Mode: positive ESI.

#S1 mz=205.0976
118.064 51 C8H8N+ loss of C3H5NO2
130.064 50
132.080 34 C9H10N+ loss of C2H3NO2
144.080 47 C10H10N+ loss of CH3NO2
146.060 211 C9H8NO+ loss of C2H5NO
159.092 73 C10H11N2+ loss of CH2O2
170.057 47
188.071 999 C11H10NO2+ loss of NH3
189.075 118
205.098 294 precursor
ID: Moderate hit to Tryptophan, NC(Cc1c[nH]c2ccccc12)C(=O)O; C11H12N2O2 as [M+H]+. The formula is firmer than the structure. Could also be O=C(O)CNCc1c[nH]c2ccccc12. Retention 90 s.

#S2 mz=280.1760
97.102 107
125.096 226 C8H13O+
135.078 73
171.100 182
189.113 223
227.127 773 C12H19O4+ loss of 2 H2O + NH3
228.128 210
245.139 999 C12H21O5+ loss of H2O + NH3
246.142 193
263.147 164 C12H23O6+ loss of NH3
ID: Tentative: MG 9:1;O2 (C12H22O6, [M+NH4]+). Retention 187 s.

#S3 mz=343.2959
240.234 999 C15H30NO+
241.236 187
343.297 179 precursor
ID: The ion is C19H39N2O3+. Likely class: Carboxylic acids and derivatives. (p = 1.00). Retention 284 s.

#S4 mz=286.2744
111.041 135
111.113 120
117.055 147
151.148 132 C11H19+
169.195 149 C12H25+
238.252 239 C16H32N+ loss of CH4O2
250.252 124 C17H32N+ loss of 2 H2O
268.262 999 C17H34NO+ loss of H2O
269.265 378
286.273 199 precursor
ID: The ion is C17H36NO2+. (p = 0.99). Retention 320 s.

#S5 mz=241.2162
93.069 391 C7H9+
95.087 377 C7H11+
127.114 302
139.113 466 C9H15O+
149.131 380
153.129 455
171.139 425 C10H19O2+ loss of C5H10
205.196 962 C15H25+ loss of 2 H2O
223.207 999 C15H27O+ loss of H2O
241.215 548 precursor
ID: The ion is C15H29O2+. (p = 0.98). Retention 427 s.

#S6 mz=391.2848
85.103 156 C6H13+
121.031 64
137.133 73 C10H17+
149.024 999 C8H5O3+
150.027 115
167.035 95 C8H7O4+
168.031 65
274.007 84
279.163 98
391.280 71 precursor
ID: Ion C24H39O4+, likely [M+H]+ of C24H38O4; structure open. Likely class: Benzene and substituted derivatives. (p = 0.94). Retention 523 s.
Candidates for C24H38O4 [M+H]+, with the chance of each: bis(4-methylheptan-3-yl) benzene-1,2-dicarboxylate, CCCC(C)C(CC)OC(=O)c1ccccc1C(=O)OC(CC)C(C)CCC: 0.04; CCCCCCC(C)OC(=O)c1ccccc1C(=O)OC(C)CCCCCC: 0.04; bis(6-methylheptan-2-yl) benzene-1,2-dicarboxylate, CC(C)CCCC(C)OC(=O)c1ccccc1C(=O)OC(C)CCCC(C)C: 0.04; not listed: 0.88

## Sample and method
Source: Homo sapiens
Mass spectrometer: maXis
Treatment: personal products resumed
Method: C18 positive ESI, maXis Q-TOF
Material: skin swab, Face
Time: week 9
Clinical group: healthy
Title: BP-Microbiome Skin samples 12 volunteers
